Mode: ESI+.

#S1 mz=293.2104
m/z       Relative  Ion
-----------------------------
67.0546   26.83     C5H7+
69.0702   20.76     C5H9+
79.0544   25.24     C6H7+
81.0700   45.56     C6H9+
93.0699   23.49     C7H9+
95.0856   26.68     C7H11+
105.0699  27.20     C8H9+
107.0856  57.08     C8H11+
119.0856  27.83     C9H11+
133.1013  35.30     C10H13+
145.1014  20.74     C11H13+
147.1169  25.15     C11H15+
275.2002  100.00    C18H27O2+
293.2103  26.56     precursor
The ion is C18H29O3+. Retention time: 175 s.

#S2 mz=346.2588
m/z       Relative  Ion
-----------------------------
67.0546   31.10     C5H7+
81.0700   32.37     C6H9+
93.0699   21.07     C7H9+
95.0856   21.70     C7H11+
107.0855  33.72     C8H11+
109.1012  41.36     C8H13+
119.0856  17.86     C9H11+
125.0962  20.10     C8H13O+
133.1011  23.39     C10H13+
155.1067  38.48     C9H15O2+
173.1174  100.00    C9H17O3+
189.1120  19.96     C9H17O4+
195.1380  37.18
275.2002  69.29     C18H27O2+
Likely formula C18H32O5 ([M+NH4]+, ion C18H36NO5+). Retention time: 176 s.

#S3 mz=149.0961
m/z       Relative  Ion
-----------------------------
55.0183   11.92     C3H3O+
67.0546   12.83     C5H7+
79.0544   42.33     C6H7+
91.0543   10.26     C7H7+
93.0699   64.55     C7H9+
94.0732   3.31
105.0699  19.10     C8H9+
107.0856  16.38     C8H11+
119.0856  2.50
121.1012  39.70     C9H13+
122.0191  2.82
122.1044  2.43
131.0856  22.78     C10H11+
149.0962  100.00    precursor
The ion is C10H13O+. Retention time: 176 s.

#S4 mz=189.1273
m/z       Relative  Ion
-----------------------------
69.0338   3.33      C4H5O+
105.0700  5.15      C8H9+
119.0856  9.89      C9H11+
131.0857  2.91      C10H11+
143.0858  3.47      C11H11+
145.1012  19.03     C11H13+
147.0805  4.46      C10H11O+
147.1169  20.29     C11H15+
156.0934  23.29     C12H12+•
159.1169  10.52     C12H15+
171.1169  56.79     C13H15+
172.1203  4.24
174.1041  6.07      C12H14O+•
189.1274  100.00    precursor
The ion is C13H17O+. Retention time: 179 s.

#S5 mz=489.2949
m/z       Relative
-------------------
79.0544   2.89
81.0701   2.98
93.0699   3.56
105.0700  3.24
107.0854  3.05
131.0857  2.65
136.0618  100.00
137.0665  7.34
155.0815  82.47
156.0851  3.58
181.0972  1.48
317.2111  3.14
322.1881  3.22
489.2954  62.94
Unassigned. Retention time: 179 s.

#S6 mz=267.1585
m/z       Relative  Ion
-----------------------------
81.0700   7.43      C6H9+
107.0855  12.13     C8H11+
109.0649  4.16      C7H9O+
111.0441  10.56     C6H7O2+
125.0598  4.40      C7H9O2+
137.0598  100.00    C8H9O2+
175.1481  6.66      C13H19+
185.1325  7.25      C14H17+
203.1431  9.36      C14H19O+
213.1274  7.03      C15H17O+
221.1540  5.80      C14H21O2+
231.1381  5.08      C15H19O2+
249.1483  27.51     C15H21O3+
267.1584  25.73     precursor
The ion is C15H23O4+. Retention time: 181 s.

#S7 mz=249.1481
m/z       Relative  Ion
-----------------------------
79.0544   5.89      C6H7+
81.0700   10.63     C6H9+
107.0855  12.43     C8H11+
109.0648  6.03      C7H9O+
111.0441  9.24      C6H7O2+
125.0597  4.06      C7H9O2+
137.0597  100.00    C8H9O2+
138.0631  4.36
151.0753  3.55
175.1482  4.05      C13H19+
185.1325  6.52      C14H17+
203.1432  5.44      C14H19O+
213.1273  4.58      C15H17O+
249.1482  6.11      precursor
The ion is C15H21O3+. Retention time: 181 s.

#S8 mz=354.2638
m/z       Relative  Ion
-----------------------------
93.0699   10.42     C7H9+
113.0960  10.17     C7H13O+
131.0855  14.64     C10H11+
136.0757  25.44     C8H10NO+
145.1013  13.02     C11H13+
149.0962  24.82     C10H13O+
171.1169  13.02     C13H15+
173.0962  14.82     C12H13O+
190.1225  32.37     C12H16NO+
191.1068  14.16     C12H15O2+
208.1333  51.22     C12H18NO2+
226.1439  100.00    C12H20NO3+
336.2534  12.60     C20H34NO3+
354.2682  10.94     precursor
Likely formula C20H35NO4 ([M+H]+, ion C20H36NO4+). Retention time: 182 s.

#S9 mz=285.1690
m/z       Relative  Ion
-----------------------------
60.0812   17.63
81.0700   17.17     C6H9+
89.0597   7.39      C4H9O2+
95.0855   7.45      C7H11+
97.0283   7.79      C5H5O2+
107.0855  23.66     C8H11+
111.0439  19.74     C6H7O2+
119.0856  7.68      C9H11+
125.0594  8.28      C7H9O2+
137.0597  100.00    C8H9O2+
203.1430  15.74     C14H19O+
239.1485  7.55
249.1483  45.49     C15H21O3+
267.1594  74.31     C15H23O4+
The ion is C15H25O5+. Retention time: 182 s.

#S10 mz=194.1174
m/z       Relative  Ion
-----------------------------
58.0656   14.83     C3H8N+
67.0546   4.46      C5H7+
81.0700   5.98      C6H9+
89.0598   4.71
91.0545   2.36      C7H7+
93.0699   5.43      C7H9+
95.0857   2.29      C7H11+
107.0492  2.19      C7H7O+
133.1011  3.73      C10H13+
135.0441  49.54     C8H7O2+
135.1168  3.30      C10H15+
136.0474  2.04
149.1322  2.55
194.1176  100.00    precursor
The ion is C11H16NO2+. Retention time: 183 s.
Structure candidates for C11H16NO2 [M]+, most likely first: (4-carboxyphenyl)methyl-trimethylazanium, C[N+](C)(C)Cc1ccc(C(=O)O)cc1, p=0.30 | other, p=0.70

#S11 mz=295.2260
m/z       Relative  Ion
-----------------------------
67.0545   46.04     C5H7+
71.0858   55.13     C5H11+
81.0700   49.39     C6H9+
83.0856   33.20     C6H11+
93.0699   41.28     C7H9+
95.0855   37.11     C7H11+
97.1012   34.57     C7H13+
99.0804   50.88     C6H11O+
107.0855  37.26     C8H11+
111.0804  32.37     C7H11O+
125.0961  31.98     C8H13O+
151.1118  50.73     C10H15O+
277.2156  100.00    C18H29O2+
295.2263  38.65     precursor
The ion is C18H31O3+. Retention time: 183 s.

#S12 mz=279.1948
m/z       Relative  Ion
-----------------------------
93.0699   7.51      C7H9+
95.0855   9.94      C7H11+
107.0855  13.16     C8H11+
109.1012  6.20      C8H13+
119.0855  8.47      C9H11+
121.1011  9.70      C9H13+
133.1011  8.36      C10H13+
135.0804  13.20     C9H11O+
137.0961  17.54     C9H13O+
149.0961  10.46     C10H13O+
233.1900  17.76     C16H25O+
261.1847  100.00    C17H25O2+
262.1880  9.45
279.1949  28.42     precursor
The ion is C17H27O3+. Retention time: 184 s.

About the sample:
Source given for the study: environmental samples
MS platform: Q Exactive
Preparation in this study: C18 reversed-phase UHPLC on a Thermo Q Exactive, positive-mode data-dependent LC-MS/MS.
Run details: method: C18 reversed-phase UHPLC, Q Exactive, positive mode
Dataset: EMP 500 Metabolomics
